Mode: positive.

{"spectrum": 1, "prec_mz": 437.2665, "precursor_charge": "1+", "peaks": [[67.055, 24], [69.071, 37], [81.071, 32, "C6H9+"], [83.086, 38, "C6H11+"], [95.086, 33, "C7H11+"], [97.102, 17, "C7H13+"], [98.985, 70, "H4O4P+"], [121.101, 22, "C9H13+"], [155.010, 100, "C3H8O5P+"], [265.253, 44, "C18H33O+"], [339.289, 52, "C21H39O3+"], [354.231, 17], [396.241, 19], [419.256, 28]]}
Result: Level 3: C21H41O7P | [M+H]+ | LPA 18:1 or isomer. Double-bond position and branching are not determined. Class: lysophosphatidic acid. CE 27.5.

{"spectrum": 2, "prec_mz": 437.2686, "precursor_charge": "1+", "peaks": [[67.055, 11, "C5H7+"], [69.071, 27, "C5H9+"], [81.071, 18, "C6H9+"], [95.086, 13, "C7H11+"], [109.102, 20, "C8H13+"], [253.122, 35, "C17H17O2+"], [313.143, 50, "C19H21O4+"], [323.201, 13, "C22H27O2+"], [335.200, 18, "C23H27O2+"], [353.173, 10], [353.210, 10, "C23H29O3+"], [381.206, 23, "C24H29O4+"], [391.262, 13, "C27H35O2+"], [437.267, 100, "C28H37O4+ precursor"]]}
Result: Ion formula C28H37O4+; adduct and structure open. Confidence 0.91. CE 27.5.

{"spectrum": 3, "prec_mz": 437.3737, "precursor_charge": "1+", "peaks": [[67.055, 23, "C5H7+"], [81.071, 43, "C6H9+"], [93.070, 24, "C7H9+"], [95.086, 39, "C7H11+"], [107.086, 23, "C8H11+"], [109.101, 17, "C8H13+"], [119.086, 16, "C9H11+"], [121.102, 24, "C9H13+"], [336.123, 16], [385.309, 18], [402.336, 28, "C26H44NO2+"], [403.321, 18], [420.347, 31, "C26H46NO3+"], [437.375, 100, "C26H49N2O3+ precursor"]]}
Result: Level 4: C26H48N2O3 | [M+H]+. CE 27.5.

{"spectrum": 4, "prec_mz": 438.1184, "precursor_charge": "1+", "peaks": [[149.060, 6, "C9H9O2+"], [244.060, 5, "C13H10NO4+"], [247.061, 5, "C13H11O5+"], [322.071, 5, "C18H12NO5+"], [335.079, 13, "C19H13NO5+•"], [337.094, 5, "C19H15NO5+•"], [338.066, 10, "C18H12NO6+"], [350.103, 8, "C20H16NO5+"], [352.081, 16, "C19H14NO6+"], [353.089, 18, "C19H15NO6+•"], [367.106, 7, "C20H17NO6+•"], [368.113, 25, "C20H18NO6+"], [396.108, 14, "C21H18NO7+"], [438.118, 100, "C23H20NO8+ precursor"]]}
Result: Best ion formula, uncertain: C23H20NO8+. Confidence 0.60. CE 27.5.

{"spectrum": 5, "prec_mz": 438.1185, "precursor_charge": "1+", "peaks": [[306.076, 10, "C18H12NO4+"], [318.077, 5, "C19H12NO4+"], [330.076, 10, "C20H12NO4+"], [345.063, 6], [350.066, 9, "C19H12NO6+"], [360.086, 24, "C21H14NO5+"], [364.081, 62, "C20H14NO6+"], [373.058, 5], [378.098, 8, "C21H16NO6+"], [388.080, 12], [392.113, 8, "C22H18NO6+"], [406.093, 29, "C22H16NO7+"], [420.109, 10, "C23H18NO7+"], [438.119, 100, "C23H20NO8+ precursor"]]}
Result: Best ion formula, uncertain: C23H20NO8+. Confidence 0.84. CE 27.5.

{"spectrum": 6, "prec_mz": 438.1910, "precursor_charge": "1+", "peaks": [[292.097, 7, "C18H14NO3+"], [306.075, 2], [320.092, 10, "C19H14NO4+"], [321.099, 25, "C19H15NO4+•"], [336.123, 100, "C20H18NO4+"], [340.146, 2], [438.192, 25, "C25H28NO6+ precursor"]]}
Result: Best ion formula, uncertain: C25H28NO6+. Confidence 0.80. CE 27.5.

{"spectrum": 7, "prec_mz": 438.1911, "precursor_charge": "1+", "peaks": [[292.097, 8, "C18H14NO3+"], [306.076, 2], [320.092, 11, "C19H14NO4+"], [321.099, 26, "C19H15NO4+•"], [336.123, 100, "C20H18NO4+"], [339.142, 2], [340.145, 5], [438.191, 27, "C25H28NO6+ precursor"]]}
Result: Best ion formula, uncertain: C25H28NO6+. Confidence 0.80. CE 27.5.

{"spectrum": 8, "prec_mz": 438.1969, "precursor_charge": "1+", "peaks": [[69.034, 28, "C4H5O+"], [81.034, 16, "C5H5O+"], [83.050, 100, "C5H7O+"], [85.029, 25, "C4H5O2+"], [97.029, 33, "C5H5O2+"], [109.029, 18, "C6H5O2+"], [111.044, 58, "C6H7O2+"], [121.029, 21, "C7H5O2+"], [127.039, 24, "C6H7O3+"], [139.039, 100, "C7H7O3+"], [157.049, 29, "C7H9O4+"], [283.081, 14], [301.092, 43], [319.102, 88, "C13H19O9+"]]}
Result: Ion C18H32NO11+, likely [M+NH4]+ of C18H28O11; structure open. Confidence 0.99. CE 27.5.

{"spectrum": 9, "prec_mz": 438.1970, "precursor_charge": "1+", "peaks": [[69.034, 23, "C4H5O+"], [81.034, 14, "C5H5O+"], [83.050, 100, "C5H7O+"], [85.029, 26, "C4H5O2+"], [97.029, 30, "C5H5O2+"], [109.029, 18, "C6H5O2+"], [111.044, 57, "C6H7O2+"], [121.029, 24, "C7H5O2+"], [127.039, 22, "C6H7O3+"], [139.039, 100, "C7H7O3+"], [157.050, 27, "C7H9O4+"], [178.086, 71, "C10H12NO2+"], [301.092, 43], [319.102, 73, "C13H19O9+"]]}
Result: Ion formula C18H32NO11+; adduct and structure open. Confidence 0.99. CE 27.5.

{"spectrum": 10, "prec_mz": 438.2487, "precursor_charge": "1+", "peaks": [[55.055, 8, "C4H7+"], [67.055, 9, "C5H7+"], [79.055, 7, "C6H7+"], [97.102, 16, "C7H13+"], [125.096, 11, "C8H13O+"], [161.060, 12, "C10H9O2+"], [163.063, 26, "C9H9NO2+•"], [173.060, 11, "C11H9O2+"], [199.075, 9, "C13H11O2+"], [322.107, 12], [328.190, 10, "C20H26NO3+"], [340.118, 10], [420.238, 44, "C23H34NO6+"], [438.248, 100, "C23H36NO7+ precursor"]]}
Result: Ion C23H36NO7+, likely [M+H]+ of C23H35NO7; structure open. Confidence 0.77. CE 27.5.

{"spectrum": 11, "prec_mz": 438.2487, "precursor_charge": "1+", "peaks": [[55.055, 8, "C4H7+"], [67.055, 9, "C5H7+"], [79.055, 7, "C6H7+"], [97.102, 16, "C7H13+"], [125.096, 11, "C8H13O+"], [161.060, 12, "C10H9O2+"], [163.063, 26, "C9H9NO2+•"], [173.060, 11, "C11H9O2+"], [199.075, 9, "C13H11O2+"], [322.107, 12], [328.190, 10, "C20H26NO3+"], [340.118, 10], [420.238, 44, "C23H34NO6+"], [438.248, 100, "C23H36NO7+ precursor"]]}
Result: Ion C23H36NO7+, likely [M+H]+ of C23H35NO7; structure open. Confidence 0.77. CE 27.5.

{"spectrum": 12, "prec_mz": 438.2611, "precursor_charge": "1+", "peaks": [[55.055, 7, "C4H7+"], [62.061, 21, "C2H8NO+"], [67.055, 8, "C5H7+"], [69.071, 8, "C5H9+"], [83.086, 16, "C6H11+"], [95.086, 8, "C7H11+"], [107.086, 7, "C8H11+"], [266.247, 7, "C17H32NO+"], [297.242, 100, "C18H33O3+"], [336.222, 9], [337.226, 27, "C19H31NO4+•"], [397.243, 18], [420.246, 25], [438.261, 23, "C20H41NO7P+ precursor"]]}
Result: [M+H]+ of LPE 15:1, C20H40NO7P (rule-based lipid annotation). The chain is known only by its carbons and double bonds. CE 27.5.

{"spectrum": 13, "prec_mz": 438.2612, "precursor_charge": "1+", "peaks": [[55.055, 11, "C4H7+"], [57.034, 10, "C3H5O+"], [57.071, 8, "C4H9+"], [69.071, 21, "C5H9+"], [81.071, 13, "C6H9+"], [83.086, 20, "C6H11+"], [95.086, 10, "C7H11+"], [97.065, 9, "C6H9O+"], [97.102, 12, "C7H13+"], [107.086, 7, "C8H11+"], [109.101, 8, "C8H13+"], [121.101, 8, "C9H13+"], [135.117, 8, "C10H15+"], [297.242, 100, "C18H33O3+"]]}
Result: Fragments are those of a lysophosphatidylethanolamine. Mass fits LPE 15:1, C20H40NO7P, as [M+H]+. Double-bond position and branching are not determined. CE 27.5.

{"spectrum": 14, "prec_mz": 438.2638, "precursor_charge": "1+", "peaks": [[79.055, 3, "C6H7+"], [103.055, 18, "C8H7+"], [107.049, 11, "C7H7O+"], [121.065, 2], [131.049, 13, "C9H7O+"], [272.201, 28, "C18H26NO+"], [290.212, 9, "C18H28NO2+"], [346.070, 15], [376.118, 4], [390.061, 3], [420.108, 11], [420.253, 77, "C27H34NO3+"], [438.263, 100, "C27H36NO4+ precursor"]]}
Result: Best ion formula, uncertain: C27H36NO4+. Confidence 0.84. CE 27.5.

{"spectrum": 15, "prec_mz": 438.2976, "precursor_charge": "1+", "peaks": [[55.055, 7, "C4H7+"], [57.071, 19, "C4H9+"], [69.071, 39, "C5H9+"], [75.045, 15, "C3H7O2+"], [83.086, 34, "C6H11+"], [95.086, 15, "C7H11+"], [97.102, 28, "C7H13+"], [98.985, 41, "H4O4P+"], [109.101, 7, "C8H13+"], [173.021, 31, "C3H10O6P+"], [174.055, 22], [340.081, 34], [395.255, 83, "C19H40O6P+"], [438.298, 100, "C21H45NO6P+ precursor"]]}
Result: Ion formula C21H45NO6P+; adduct and structure open. Class: Glycerophospholipids. Confidence 1.00. CE 27.5.

{"spectrum": 16, "prec_mz": 439.1388, "precursor_charge": "1+", "peaks": [[91.055, 60, "C7H7+"], [97.029, 61, "C5H5O2+"], [137.060, 73, "C8H9O2+"], [167.034, 24, "C8H7O4+"], [181.065, 33, "C13H9O+"], [201.054, 12, "C12H9O3+"], [207.066, 23, "C11H11O4+"], [272.104, 17, "C16H16O4+•"], [297.075, 17], [383.107, 29], [393.132, 12, "C23H21O6+"], [403.117, 24, "C24H19O6+"], [421.127, 69, "C24H21O7+"], [439.137, 100, "C24H23O8+ precursor"]]}
Result: Ion formula C24H23O8+; adduct and structure open. Confidence 0.97. CE 27.5.

{"spectrum": 17, "prec_mz": 439.3051, "precursor_charge": "1+", "peaks": [[67.055, 21, "C5H7+"], [69.071, 27, "C5H9+"], [81.071, 41, "C6H9+"], [93.070, 27, "C7H9+"], [95.086, 38, "C7H11+"], [107.086, 31, "C8H11+"], [109.102, 19, "C8H13+"], [111.044, 19, "C6H7O2+"], [121.101, 21, "C9H13+"], [137.060, 22, "C8H9O2+"], [305.248, 62, "C20H33O2+"], [347.258, 100, "C22H35O3+"], [421.295, 82, "C25H41O5+"], [439.305, 89, "C25H43O6+ precursor"]]}
Result: Ion formula C25H43O6+; adduct and structure open. Confidence 0.99. CE 27.5.

{"spectrum": 18, "prec_mz": 439.3053, "precursor_charge": "1+", "peaks": [[69.071, 24, "C5H9+"], [81.071, 26, "C6H9+"], [83.050, 22, "C5H7O+"], [93.070, 20, "C7H9+"], [95.086, 32, "C7H11+"], [107.086, 34, "C8H11+"], [121.101, 20, "C9H13+"], [137.060, 21, "C8H9O2+"], [223.205, 23], [305.247, 57, "C20H33O2+"], [347.258, 100, "C22H35O3+"], [353.233, 32, "C20H33O5+"], [421.294, 68, "C25H41O5+"], [439.307, 70, "C25H43O6+ precursor"]]}
Result: Ion formula C25H43O6+; adduct and structure open. Confidence 0.99. CE 27.5.

{"spectrum": 19, "prec_mz": 440.1338, "precursor_charge": "1+", "peaks": [[121.029, 6, "C7H5O2+"], [174.055, 9, "C10H8NO2+"], [190.050, 4], [290.082, 6, "C18H12NO3+"], [292.097, 12, "C18H14NO3+"], [318.076, 9, "C19H12NO4+"], [319.082, 4], [320.091, 14, "C19H14NO4+"], [334.108, 7, "C20H16NO4+"], [364.081, 5, "C20H14NO6+"], [378.096, 4], [406.092, 4], [412.116, 5], [422.123, 100, "C23H20NO7+"]]}
Result: Best ion formula, uncertain: C23H22NO8+. Confidence 0.60. CE 27.5.

{"spectrum": 20, "prec_mz": 440.1343, "precursor_charge": "1+", "peaks": [[322.070, 8, "C18H12NO5+"], [322.108, 5, "C19H16NO4+"], [336.087, 7, "C19H14NO5+"], [337.094, 20, "C19H15NO5+•"], [347.114, 6, "C18H19O7+"], [352.118, 9, "C20H18NO5+"], [360.087, 7, "C21H14NO5+"], [361.094, 4], [362.102, 4], [378.134, 8, "C22H20NO5+"], [388.082, 10, "C22H14NO6+"], [389.090, 7], [404.113, 50, "C23H18NO6+"], [422.123, 100, "C23H20NO7+"]]}
Result: Best ion formula, uncertain: C23H22NO8+. Confidence 0.85. CE 27.5.

{"spectrum": 21, "prec_mz": 440.1491, "precursor_charge": "1+", "peaks": [[121.065, 1, "C8H9O+"], [318.076, 5, "C19H12NO4+"], [319.084, 1], [332.093, 2, "C20H14NO4+"], [334.069, 1], [336.123, 4, "C20H18NO4+"], [382.147, 1], [396.123, 1, "C25H18NO4+"], [407.114, 1, "C26H17NO4+•"], [412.154, 5, "C26H22NO4+"], [422.141, 2], [424.115, 1], [425.125, 2, "C26H19NO5+•"], [440.149, 100, "C27H22NO5+ precursor"]]}
Result: Ion formula C27H22NO5+; adduct and structure open. Confidence 0.91. CE 27.5.

{"spectrum": 22, "prec_mz": 440.1492, "precursor_charge": "1+", "peaks": [[121.065, 4, "C8H9O+"], [306.077, 7, "C18H12NO4+"], [320.092, 14, "C19H14NO4+"], [323.080, 4, "C18H13NO5+•"], [333.063, 4, "C19H11NO5+•"], [334.072, 11, "C19H12NO5+"], [336.124, 4, "C20H18NO4+"], [348.087, 5, "C20H14NO5+"], [382.106, 9], [396.123, 14, "C25H18NO4+"], [410.102, 23, "C25H16NO5+"], [424.118, 7, "C26H18NO5+"], [425.125, 8, "C26H19NO5+•"], [440.149, 100, "C27H22NO5+ precursor"]]}
Result: Ion formula C27H22NO5+; adduct and structure open. Confidence 1.00. CE 27.5.

{"spectrum": 23, "prec_mz": 440.1546, "precursor_charge": "1+", "peaks": [[81.034, 2], [99.045, 10, "C5H7O2+"], [137.060, 10, "C8H9O2+"], [180.066, 100, "C9H10NO3+"], [422.145, 15, "C20H24NO9+"]]}
Result: Ion formula C20H26NO10+; adduct and structure open. Confidence 0.99. CE 27.5.

{"spectrum": 24, "prec_mz": 440.1555, "precursor_charge": "1+", "peaks": [[58.066, 2], [99.044, 5, "C5H7O2+"], [137.060, 8, "C8H9O2+"], [180.066, 100, "C9H10NO3+"], [325.116, 5]]}
Result: Ion formula C20H26NO10+; adduct and structure open. Confidence 0.99. CE 27.5.

{"spectrum": 25, "prec_mz": 440.1815, "precursor_charge": "1+", "peaks": [[323.115, 3], [325.118, 78, "C18H17N2O4+"], [340.142, 51, "C19H20N2O4+•"], [349.117, 10, "C20H17N2O4+"], [351.097, 10, "C19H15N2O5+"], [355.164, 10, "C20H23N2O4+"], [364.141, 5], [366.120, 19, "C20H18N2O5+•"], [393.108, 16], [408.131, 27, "C22H20N2O6+•"], [410.134, 11, "C21H20N3O6+"], [423.154, 5, "C23H23N2O6+"], [425.158, 12, "C22H23N3O6+•"], [440.182, 100, "C23H26N3O6+ precursor"]]}
Result: Ion C23H26N3O6+, likely [M+H]+ of C23H25N3O6; structure open. Confidence 0.86. CE 27.5.

{"spectrum": 26, "prec_mz": 440.2126, "precursor_charge": "1+", "peaks": [[109.102, 24, "C8H13+"], [119.086, 91, "C9H11+"], [121.065, 24, "C8H9O+"], [133.101, 41, "C10H13+"], [137.096, 33, "C9H13O+"], [151.076, 23, "C9H11O2+"], [161.096, 28, "C11H13O+"], [165.091, 64, "C10H13O2+"], [179.107, 46, "C11H15O2+"], [183.102, 23, "C10H15O3+"], [189.091, 20, "C12H13O2+"], [197.117, 44, "C11H17O3+"], [225.112, 45, "C12H17O4+"], [243.123, 100, "C12H19O5+"]]}
Result: Ion C18H34NO11+, likely [M+NH4]+ of C18H30O11; structure open. Confidence 0.99. CE 27.5.

{"spectrum": 27, "prec_mz": 440.3156, "precursor_charge": "1+", "peaks": [[57.071, 5, "C4H9+"], [71.086, 2, "C5H11+"], [178.050, 3, "C9H8NO3+"], [186.055, 6, "C11H8NO2+"], [187.063, 7, "C11H9NO2+•"], [188.071, 5, "C11H10NO2+"], [200.071, 2, "C12H10NO2+"], [201.078, 3], [215.057, 9, "C12H9NO3+•"], [216.066, 44, "C12H10NO3+"], [218.083, 4], [398.305, 7, "C26H40NO2+"], [422.306, 10, "C28H40NO2+"], [440.316, 100, "C28H42NO3+ precursor"]]}
Result: Ion formula C28H42NO3+; adduct and structure open. Confidence 0.97. CE 27.5.

{"spectrum": 28, "prec_mz": 440.4097, "precursor_charge": "1+", "peaks": [[57.071, 36, "C4H9+"], [67.055, 48, "C5H7+"], [69.071, 20, "C5H9+"], [71.086, 30, "C5H11+"], [81.071, 32, "C6H9+"], [95.086, 26, "C7H11+"], [97.102, 17, "C7H13+"], [109.102, 67, "C8H13+"], [155.107, 28, "C9H15O2+"], [172.133, 100, "C9H18NO2+"], [173.118, 64, "C9H17O3+"], [282.279, 42, "C18H36NO+"], [405.372, 16, "C27H49O2+"], [422.400, 40, "C27H52NO2+"]]}
Result: Ion formula C27H54NO3+; adduct and structure open. Class: Fatty Acyls. Confidence 0.99. CE 27.5.

{"spectrum": 29, "prec_mz": 441.1504, "precursor_charge": "1+", "peaks": [[87.056, 10, "C3H7N2O+"], [119.049, 10, "C8H7O+"], [125.048, 12, "C6H7NO2+•"], [134.060, 42, "C8H8NO+"], [147.044, 100, "C9H7O2+"], [163.039, 9, "C9H7O3+"], [177.066, 31, "C9H9N2O2+"], [178.050, 18, "C9H8NO3+"], [179.082, 17, "C9H11N2O2+"], [223.071, 9, "C10H11N2O4+"], [241.081, 12, "C10H13N2O5+"], [387.118, 10, "C19H19N2O7+"], [397.176, 9], [405.129, 51, "C19H21N2O8+"]]}
Result: Best ion formula, uncertain: C19H25N2O10+. Confidence 0.60. CE 27.5.

{"spectrum": 30, "prec_mz": 441.1543, "precursor_charge": "1+", "peaks": [[167.070, 20, "C9H11O3+"], [276.078, 8], [288.077, 10], [289.086, 9, "C19H13O3+"], [291.101, 16, "C19H15O3+"], [305.082, 9, "C19H13O4+"], [319.097, 37, "C20H15O4+"], [320.103, 21, "C20H16O4+•"], [321.111, 36, "C20H17O4+"], [337.108, 24, "C20H17O5+"], [351.123, 100, "C21H19O5+"], [352.131, 48, "C21H20O5+•"], [395.150, 15, "C23H23O6+"], [441.154, 19, "C24H25O8+ precursor"]]}
Result: Ion formula C24H25O8+; adduct and structure open. Confidence 0.90. CE 27.5.

{"spectrum": 31, "prec_mz": 441.3211, "precursor_charge": "1+", "peaks": [[69.071, 12, "C5H9+"], [71.086, 10, "C5H11+"], [81.071, 17, "C6H9+"], [95.086, 17, "C7H11+"], [107.086, 11, "C8H11+"], [121.101, 10, "C9H13+"], [123.081, 20, "C8H11O+"], [133.101, 13, "C10H13+"], [179.143, 41, "C12H19O+"], [293.212, 11, "C18H29O3+"], [303.268, 14, "C21H35O+"], [331.263, 35, "C22H35O2+"], [349.273, 37, "C22H37O3+"], [423.310, 100, "C25H43O5+"]]}
Result: Ion C25H45O6+, likely [M+H]+ of C25H44O6; structure open. Confidence 0.94. CE 27.5.
Possible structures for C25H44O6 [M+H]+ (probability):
0.11 2,3-dihydroxypropyl (Z)-9,10-diacetyloctadec-9-enoate, CCCCCCCCC(C(C)=O)=C(CCCCCCCC(=O)OCC(O)CO)C(C)=O
0.89 other

{"spectrum": 32, "prec_mz": 441.3726, "precursor_charge": "1+", "peaks": [[69.071, 63, "C5H9+"], [81.071, 85, "C6H9+"], [93.070, 54, "C7H9+"], [95.086, 87, "C7H11+"], [107.086, 84, "C8H11+"], [109.102, 80, "C8H13+"], [119.086, 55, "C9H11+"], [121.065, 56], [121.101, 67, "C9H13+"], [135.117, 47, "C10H15+"], [145.101, 45, "C11H13+"], [147.117, 49, "C11H15+"], [423.365, 58], [441.376, 100, "C30H49O2+ precursor"]]}
Result: Putatively Protopanaxatriol (C30H52O4, [M+H-2H2O]+): CC(C)=CCCC(C)(O)C1CCC2(C)C1C(O)CC1C3(C)CCC(O)C(C)(C)C3C(O)CC12C. (Prenol lipids). CE 27.5.

{"spectrum": 33, "prec_mz": 441.4048, "precursor_charge": "1+", "peaks": [[57.071, 7], [69.071, 4], [72.045, 12, "C3H6NO+"], [93.070, 7, "C7H9+"], [121.101, 7, "C9H13+"], [166.160, 4], [212.237, 31, "C14H30N+"], [230.248, 55, "C14H32NO+"], [238.180, 7, "C14H24NO2+"], [240.232, 100, "C15H30NO+"], [258.243, 6, "C15H32NO2+"], [423.394, 67, "C26H51N2O2+"], [424.385, 11], [441.409, 44, "C26H53N2O3+ precursor"]]}
Result: Ion C26H53N2O3+, likely [M+H]+ of C26H52N2O3; structure open. Confidence 0.89. CE 27.5.

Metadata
Source given for the study: Coptis chinensis
Mass spectrometer: Q Exactive
Data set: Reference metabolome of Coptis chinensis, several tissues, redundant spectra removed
